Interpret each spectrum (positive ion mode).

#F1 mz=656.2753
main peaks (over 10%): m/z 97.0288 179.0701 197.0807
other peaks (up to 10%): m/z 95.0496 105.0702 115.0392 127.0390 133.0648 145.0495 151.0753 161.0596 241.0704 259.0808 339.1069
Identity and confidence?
Ion C27H46NO17+, likely [M+NH4]+ of C27H42O17; structure open. Likely class: Prenol lipids. Retention time: 4.3 min.
Peaks:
95.0496 C6H7O+
97.0288 C5H5O2+
105.0702 C8H9+
115.0392 C5H7O3+
127.0390 C6H7O3+
133.0648 C9H9O+
145.0495 C6H9O4+
151.0753 C9H11O2+
161.0596 C10H9O2+
179.0701 C10H11O3+
197.0807 C10H13O4+

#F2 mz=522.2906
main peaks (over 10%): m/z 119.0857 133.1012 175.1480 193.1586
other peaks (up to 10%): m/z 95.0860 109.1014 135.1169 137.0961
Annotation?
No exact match. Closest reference: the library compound, CC(C=CC1(O)C(C)CC(=O)CC1(C)C)OC1OC(COC2OCC(O)C(O)C2O)C(O)C(O)C1O ([M+NH4]+ 538.2858), shifted by -15.9949 (-O). So [M+NH4]+ of C24H40O11. The link is tentative. Retention time: 4.3 min.
Peaks:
95.0860 C7H11+
109.1014 C8H13+
119.0857 C9H11+
133.1012 C10H13+
135.1169 C10H15+
137.0961 C9H13O+
175.1480 C13H19+
193.1586 C13H21O+

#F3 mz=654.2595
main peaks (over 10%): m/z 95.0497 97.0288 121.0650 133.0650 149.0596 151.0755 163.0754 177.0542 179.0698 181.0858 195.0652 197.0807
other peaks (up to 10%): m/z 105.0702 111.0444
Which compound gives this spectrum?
Ion C27H44NO17+, likely [M+NH4]+ of C27H40O17; structure open. Likely class: Organooxygen compounds. Retention time: 4.4 min.
Peaks:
95.0497 C6H7O+
97.0288 C5H5O2+
105.0702 C8H9+
111.0444 C6H7O2+
121.0650 C8H9O+
133.0650 C9H9O+
149.0596 C9H9O2+
151.0755 C9H11O2+
163.0754 C10H11O2+
181.0858 C10H13O3+
195.0652 C10H11O4+
197.0807 C10H13O4+

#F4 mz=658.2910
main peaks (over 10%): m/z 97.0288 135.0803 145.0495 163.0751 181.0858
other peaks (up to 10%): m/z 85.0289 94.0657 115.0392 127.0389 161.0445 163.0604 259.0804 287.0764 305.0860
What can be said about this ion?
Ion C27H48NO17+, likely [M+NH4]+ of C27H44O17; structure open. Likely class: Prenol lipids. Retention time: 4.4 min.
Peaks:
85.0289 C4H5O2+
97.0288 C5H5O2+
115.0392 C5H7O3+
127.0389 C6H7O3+
135.0803 C9H11O+
145.0495 C6H9O4+
161.0445 C6H9O5+
163.0604 C6H11O5+
163.0751 C10H11O2+
181.0858 C10H13O3+

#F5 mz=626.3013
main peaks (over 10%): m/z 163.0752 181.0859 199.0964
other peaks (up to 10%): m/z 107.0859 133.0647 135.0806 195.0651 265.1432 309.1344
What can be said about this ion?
Level 3: related to the [M+NH4]+ ion of Kanokoside D, CC(C)CC(=O)OC1OC=C(COC2OC(COC3OC(CO)C(O)C(O)C3O)C(O)C(O)C2O)C2CC(O)C(CO)C12, with -O (-15.9949 Da). Formula C27H44O15, [M+NH4]+. The scaffold is a hypothesis. Retention time: 4.3 min.
Peaks:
107.0859 C8H11+
133.0647 C9H9O+
135.0806 C9H11O+
163.0752 C10H11O2+
181.0859 C10H13O3+
199.0964 C10H15O4+
309.1344 C16H21O6+

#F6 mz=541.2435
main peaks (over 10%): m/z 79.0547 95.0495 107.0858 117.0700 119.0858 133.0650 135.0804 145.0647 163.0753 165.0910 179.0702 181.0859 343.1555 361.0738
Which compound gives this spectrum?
Tentative composition C30H37O9+. Retention time: 4.4 min.
Peaks:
79.0547 C6H7+
95.0495 C6H7O+
107.0858 C8H11+
117.0700 C9H9+
119.0858 C9H11+
133.0650 C9H9O+
135.0804 C9H11O+
145.0647 C10H9O+
163.0753 C10H11O2+
165.0910 C10H13O2+
179.0702 C10H11O3+
181.0859 C10H13O3+
343.1555 C20H23O5+

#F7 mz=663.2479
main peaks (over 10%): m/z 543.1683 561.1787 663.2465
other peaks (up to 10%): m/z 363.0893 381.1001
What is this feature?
Ion C27H44NaO17+, likely [M+Na]+ of C27H44O17; structure open. Likely class: Prenol lipids. Retention time: 4.3 min.
Peaks:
363.0893 C21H15O6+
543.1683 C22H32NaO14+
561.1787 C22H34NaO15+
663.2465 precursor

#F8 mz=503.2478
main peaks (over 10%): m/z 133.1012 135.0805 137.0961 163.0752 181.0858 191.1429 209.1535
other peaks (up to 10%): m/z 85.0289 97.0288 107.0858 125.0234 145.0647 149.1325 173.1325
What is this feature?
Ion formula C24H39O11+; adduct and structure open. Likely class: Fatty Acyls. Retention time: 4.4 min.
Peaks:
97.0288 C5H5O2+
107.0858 C8H11+
133.1012 C10H13+
135.0805 C9H11O+
137.0961 C9H13O+
145.0647 C10H9O+
149.1325 C11H17+
163.0752 C10H11O2+
173.1325 C13H17+
181.0858 C10H13O3+
191.1429 C13H19O+
209.1535 C13H21O2+

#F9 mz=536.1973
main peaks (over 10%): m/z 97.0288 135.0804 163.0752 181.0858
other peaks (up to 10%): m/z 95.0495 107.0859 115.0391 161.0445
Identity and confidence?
Ion C22H34NO14+, likely [M+NH4]+ of C22H30O14; structure open. Retention time: 4.5 min.
Peaks:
95.0495 C6H7O+
97.0288 C5H5O2+
107.0859 C8H11+
115.0391 C5H7O3+
135.0804 C9H11O+
163.0752 C10H11O2+
181.0858 C10H13O3+

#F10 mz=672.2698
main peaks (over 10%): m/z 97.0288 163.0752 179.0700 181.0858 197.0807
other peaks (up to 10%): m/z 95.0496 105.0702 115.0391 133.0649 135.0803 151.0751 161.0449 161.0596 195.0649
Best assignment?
Ion C27H46NO18+, likely [M+NH4]+ of C27H42O18; structure open. Likely class: Prenol lipids. Retention time: 4.3 min.
Peaks:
95.0496 C6H7O+
97.0288 C5H5O2+
105.0702 C8H9+
115.0391 C5H7O3+
133.0649 C9H9O+
135.0803 C9H11O+
151.0751 C9H11O2+
161.0449 C6H9O5+
161.0596 C10H9O2+
163.0752 C10H11O2+
179.0700 C10H11O3+
181.0858 C10H13O3+
197.0807 C10H13O4+

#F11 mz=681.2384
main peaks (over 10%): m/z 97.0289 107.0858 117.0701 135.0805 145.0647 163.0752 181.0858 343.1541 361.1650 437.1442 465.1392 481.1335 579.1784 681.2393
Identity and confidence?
Ion formula C32H41O16+; adduct and structure open. Retention time: 4.4 min.
Peaks:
97.0289 C5H5O2+
107.0858 C8H11+
117.0701 C9H9+
135.0805 C9H11O+
145.0647 C10H9O+
163.0752 C10H11O2+
181.0858 C10H13O3+
343.1541 C20H23O5+
361.1650 C20H25O6+
437.1442 C21H25O10+
465.1392 C22H25O11+
681.2393 precursor

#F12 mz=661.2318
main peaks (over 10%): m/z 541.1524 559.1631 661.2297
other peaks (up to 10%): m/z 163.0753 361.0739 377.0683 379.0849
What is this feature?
Ion C27H42NaO17+, likely [M+Na]+ of C27H42O17; structure open. Likely class: Prenol lipids. Retention time: 4.5 min.
Peaks:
163.0753 C10H11O2+
379.0849 C12H20NaO12+
559.1631 C22H32NaO15+
661.2297 precursor

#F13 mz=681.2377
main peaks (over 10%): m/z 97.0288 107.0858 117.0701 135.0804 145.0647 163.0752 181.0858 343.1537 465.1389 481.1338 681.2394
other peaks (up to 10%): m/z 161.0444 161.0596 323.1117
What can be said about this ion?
Ion formula C32H41O16+; adduct and structure open. Retention time: 4.5 min.
Peaks:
97.0288 C5H5O2+
107.0858 C8H11+
117.0701 C9H9+
135.0804 C9H11O+
145.0647 C10H9O+
161.0444 C6H9O5+
161.0596 C10H9O2+
163.0752 C10H11O2+
181.0858 C10H13O3+
681.2394 precursor

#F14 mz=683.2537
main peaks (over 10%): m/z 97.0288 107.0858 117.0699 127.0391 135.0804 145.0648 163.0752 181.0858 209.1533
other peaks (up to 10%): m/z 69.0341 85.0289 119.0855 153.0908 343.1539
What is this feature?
Ion formula C32H43O16+; adduct and structure open. Retention time: 4.4 min.
Peaks:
69.0341 C4H5O+
85.0289 C4H5O2+
97.0288 C5H5O2+
107.0858 C8H11+
117.0699 C9H9+
119.0855 C9H11+
127.0391 C6H7O3+
135.0804 C9H11O+
145.0648 C10H9O+
153.0908 C9H13O2+
163.0752 C10H11O2+
181.0858 C10H13O3+
343.1539 C20H23O5+

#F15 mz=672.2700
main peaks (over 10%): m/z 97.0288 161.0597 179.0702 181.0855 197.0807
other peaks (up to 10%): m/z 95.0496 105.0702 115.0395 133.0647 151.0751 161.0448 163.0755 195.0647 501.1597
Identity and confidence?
Ion C27H46NO18+, likely [M+NH4]+ of C27H42O18; structure open. Likely class: Prenol lipids. Retention time: 4.3 min.
Peaks:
95.0496 C6H7O+
97.0288 C5H5O2+
105.0702 C8H9+
133.0647 C9H9O+
151.0751 C9H11O2+
161.0597 C10H9O2+
163.0755 C10H11O2+
179.0702 C10H11O3+
197.0807 C10H13O4+

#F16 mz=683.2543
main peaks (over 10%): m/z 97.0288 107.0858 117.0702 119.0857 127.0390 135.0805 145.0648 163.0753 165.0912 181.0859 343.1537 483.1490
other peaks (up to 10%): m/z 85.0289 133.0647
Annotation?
Ion formula C32H43O16+; adduct and structure open. Retention time: 4.4 min.
Peaks:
85.0289 C4H5O2+
97.0288 C5H5O2+
107.0858 C8H11+
117.0702 C9H9+
119.0857 C9H11+
127.0390 C6H7O3+
133.0647 C9H9O+
135.0805 C9H11O+
145.0648 C10H9O+
163.0753 C10H11O2+
165.0912 C10H13O2+
181.0859 C10H13O3+

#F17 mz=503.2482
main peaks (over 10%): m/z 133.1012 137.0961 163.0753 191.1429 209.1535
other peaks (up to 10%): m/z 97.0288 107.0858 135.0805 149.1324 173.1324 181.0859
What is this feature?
Ion formula C24H39O11+; adduct and structure open. Likely class: Fatty Acyls. Retention time: 4.5 min.
Peaks:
107.0858 C8H11+
133.1012 C10H13+
135.0805 C9H11O+
137.0961 C9H13O+
149.1324 C11H17+
163.0753 C10H11O2+
173.1324 C13H17+
181.0859 C10H13O3+
191.1429 C13H19O+
209.1535 C13H21O2+

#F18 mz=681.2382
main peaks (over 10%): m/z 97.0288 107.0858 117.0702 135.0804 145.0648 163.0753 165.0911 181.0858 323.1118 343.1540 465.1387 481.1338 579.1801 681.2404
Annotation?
Ion formula C32H41O16+; adduct and structure open. Retention time: 4.4 min.
Peaks:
97.0288 C5H5O2+
107.0858 C8H11+
117.0702 C9H9+
135.0804 C9H11O+
145.0648 C10H9O+
163.0753 C10H11O2+
165.0911 C10H13O2+
181.0858 C10H13O3+
343.1540 C20H23O5+
681.2404 precursor

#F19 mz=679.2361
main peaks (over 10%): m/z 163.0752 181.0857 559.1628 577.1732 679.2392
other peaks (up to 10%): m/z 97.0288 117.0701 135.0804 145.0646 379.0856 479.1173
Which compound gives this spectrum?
Unassigned. Retention time: 4.4 min.

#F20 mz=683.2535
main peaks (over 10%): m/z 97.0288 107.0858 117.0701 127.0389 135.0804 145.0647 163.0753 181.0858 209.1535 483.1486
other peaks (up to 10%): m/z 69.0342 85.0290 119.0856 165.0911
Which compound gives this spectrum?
Ion formula C32H43O16+; adduct and structure open. Retention time: 4.5 min.
Peaks:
69.0342 C4H5O+
85.0290 C4H5O2+
97.0288 C5H5O2+
107.0858 C8H11+
117.0701 C9H9+
119.0856 C9H11+
127.0389 C6H7O3+
135.0804 C9H11O+
145.0647 C10H9O+
163.0753 C10H11O2+
165.0911 C10H13O2+
181.0858 C10H13O3+
209.1535 C13H21O2+

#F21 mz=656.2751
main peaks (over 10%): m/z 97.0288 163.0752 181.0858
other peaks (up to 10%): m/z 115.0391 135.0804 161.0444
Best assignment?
Ion C27H46NO17+, likely [M+NH4]+ of C27H42O17; structure open. Likely class: Prenol lipids. Retention time: 4.5 min.
Peaks:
97.0288 C5H5O2+
135.0804 C9H11O+
163.0752 C10H11O2+
181.0858 C10H13O3+

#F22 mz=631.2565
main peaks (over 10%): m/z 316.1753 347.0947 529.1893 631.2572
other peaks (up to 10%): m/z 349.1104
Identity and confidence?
Ion C27H44NaO15+, likely [M+Na]+ of C27H44O15; structure open. Likely class: Prenol lipids. Retention time: 4.3 min.
Peaks:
349.1104 C12H22NaO10+
529.1893 C22H34NaO13+
631.2572 precursor

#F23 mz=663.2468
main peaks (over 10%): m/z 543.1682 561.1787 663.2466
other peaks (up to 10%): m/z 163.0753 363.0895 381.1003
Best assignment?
Ion C27H44NaO17+, likely [M+Na]+ of C27H44O17; structure open. Likely class: Prenol lipids. Retention time: 4.4 min.
Peaks:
163.0753 C10H11O2+
543.1682 C22H32NaO14+
561.1787 C22H34NaO15+
663.2466 precursor

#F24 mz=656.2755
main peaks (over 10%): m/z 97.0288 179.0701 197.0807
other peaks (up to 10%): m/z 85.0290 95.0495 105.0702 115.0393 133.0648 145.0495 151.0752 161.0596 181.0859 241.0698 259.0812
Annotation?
Ion C27H46NO17+, likely [M+NH4]+ of C27H42O17; structure open. Likely class: Prenol lipids. Retention time: 4.3 min.
Peaks:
85.0290 C4H5O2+
95.0495 C6H7O+
97.0288 C5H5O2+
105.0702 C8H9+
115.0393 C5H7O3+
133.0648 C9H9O+
145.0495 C6H9O4+
151.0752 C9H11O2+
161.0596 C10H9O2+
179.0701 C10H11O3+
181.0859 C10H13O3+
197.0807 C10H13O4+
259.0812 C11H15O7+

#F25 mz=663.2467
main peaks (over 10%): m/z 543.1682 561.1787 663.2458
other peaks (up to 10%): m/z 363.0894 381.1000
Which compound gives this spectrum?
Ion C27H44NaO17+, likely [M+Na]+ of C27H44O17; structure open. Likely class: Prenol lipids. Retention time: 4.4 min.
Peaks:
543.1682 C22H32NaO14+
561.1787 C22H34NaO15+
663.2458 precursor

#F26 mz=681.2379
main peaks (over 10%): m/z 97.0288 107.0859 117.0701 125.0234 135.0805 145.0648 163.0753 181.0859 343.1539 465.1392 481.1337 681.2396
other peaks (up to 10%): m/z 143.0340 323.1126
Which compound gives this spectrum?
Ion formula C32H41O16+; adduct and structure open. Retention time: 4.5 min.
Peaks:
97.0288 C5H5O2+
107.0859 C8H11+
117.0701 C9H9+
125.0234 C6H5O3+
135.0805 C9H11O+
143.0340 C6H7O4+
145.0648 C10H9O+
163.0753 C10H11O2+
181.0859 C10H13O3+
323.1126 C16H19O7+
343.1539 C20H23O5+
465.1392 C22H25O11+
681.2396 precursor

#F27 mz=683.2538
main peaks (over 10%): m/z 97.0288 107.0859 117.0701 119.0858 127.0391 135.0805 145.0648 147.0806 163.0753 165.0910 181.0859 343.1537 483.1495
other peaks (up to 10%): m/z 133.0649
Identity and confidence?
Ion formula C32H43O16+; adduct and structure open. Retention time: 4.4 min.
Peaks:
97.0288 C5H5O2+
107.0859 C8H11+
117.0701 C9H9+
119.0858 C9H11+
127.0391 C6H7O3+
133.0649 C9H9O+
135.0805 C9H11O+
145.0648 C10H9O+
147.0806 C10H11O+
163.0753 C10H11O2+
165.0910 C10H13O2+
181.0859 C10H13O3+
483.1495 C22H27O12+

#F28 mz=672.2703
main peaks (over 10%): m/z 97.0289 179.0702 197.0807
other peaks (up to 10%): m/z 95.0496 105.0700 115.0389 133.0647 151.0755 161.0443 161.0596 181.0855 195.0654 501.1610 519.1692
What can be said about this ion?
Ion C27H46NO18+, likely [M+NH4]+ of C27H42O18; structure open. Likely class: Prenol lipids. Retention time: 4.3 min.
Peaks:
95.0496 C6H7O+
97.0289 C5H5O2+
105.0700 C8H9+
133.0647 C9H9O+
151.0755 C9H11O2+
161.0443 C6H9O5+
161.0596 C10H9O2+
179.0702 C10H11O3+
195.0654 C10H11O4+
197.0807 C10H13O4+

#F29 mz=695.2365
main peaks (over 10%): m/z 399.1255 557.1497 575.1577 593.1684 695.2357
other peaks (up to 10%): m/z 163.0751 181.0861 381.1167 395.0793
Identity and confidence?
Unassigned. Retention time: 4.4 min.

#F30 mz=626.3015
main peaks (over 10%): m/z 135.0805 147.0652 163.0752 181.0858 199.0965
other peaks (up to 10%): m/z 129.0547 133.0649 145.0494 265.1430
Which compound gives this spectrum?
Ion C27H48NO15+, likely [M+NH4]+ of C27H44O15; structure open. Likely class: Prenol lipids. Retention time: 4.3 min.
Ranked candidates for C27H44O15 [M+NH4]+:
CC(C)CC(=O)OC1OC=C(COC2OC(COC3OC(CO)C(O)C(O)C3O)CC(O)C2O)C2CC(O)C(CO)C12 (in silico) 0.13
other 0.87
Peaks:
129.0547 C6H9O3+
135.0805 C9H11O+
147.0652 C6H11O4+
163.0752 C10H11O2+
181.0858 C10H13O3+
199.0965 C10H15O4+

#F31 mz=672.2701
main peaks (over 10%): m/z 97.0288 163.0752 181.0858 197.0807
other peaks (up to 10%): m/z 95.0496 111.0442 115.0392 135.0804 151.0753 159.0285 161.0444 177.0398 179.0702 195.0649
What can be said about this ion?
Ion C27H46NO18+, likely [M+NH4]+ of C27H42O18; structure open. Likely class: Prenol lipids. Retention time: 4.3 min.
Peaks:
95.0496 C6H7O+
97.0288 C5H5O2+
111.0442 C6H7O2+
115.0392 C5H7O3+
135.0804 C9H11O+
159.0285 C6H7O5+
161.0444 C6H9O5+
163.0752 C10H11O2+
177.0398 C6H9O6+
179.0702 C10H11O3+
181.0858 C10H13O3+
197.0807 C10H13O4+

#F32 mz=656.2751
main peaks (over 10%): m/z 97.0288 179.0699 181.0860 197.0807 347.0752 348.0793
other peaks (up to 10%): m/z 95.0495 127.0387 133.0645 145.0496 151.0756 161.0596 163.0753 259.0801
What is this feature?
Ion C27H46NO17+, likely [M+NH4]+ of C27H42O17; structure open. Likely class: Prenol lipids. Retention time: 4.3 min.
Peaks:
95.0495 C6H7O+
97.0288 C5H5O2+
127.0387 C6H7O3+
133.0645 C9H9O+
145.0496 C6H9O4+
151.0756 C9H11O2+
161.0596 C10H9O2+
163.0753 C10H11O2+
181.0860 C10H13O3+
197.0807 C10H13O4+
348.0793 C9H18NO13+

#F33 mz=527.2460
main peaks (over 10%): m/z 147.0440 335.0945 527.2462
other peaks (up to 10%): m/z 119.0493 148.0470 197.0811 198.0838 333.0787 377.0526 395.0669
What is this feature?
No annotation. Retention time: 4.4 min.

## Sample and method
Sample origin: Valeriana officinalis
Mass spectrometer: Orbitrap Fusion
Material: leaf
Setting: botanical garden, adult live plants
Dataset: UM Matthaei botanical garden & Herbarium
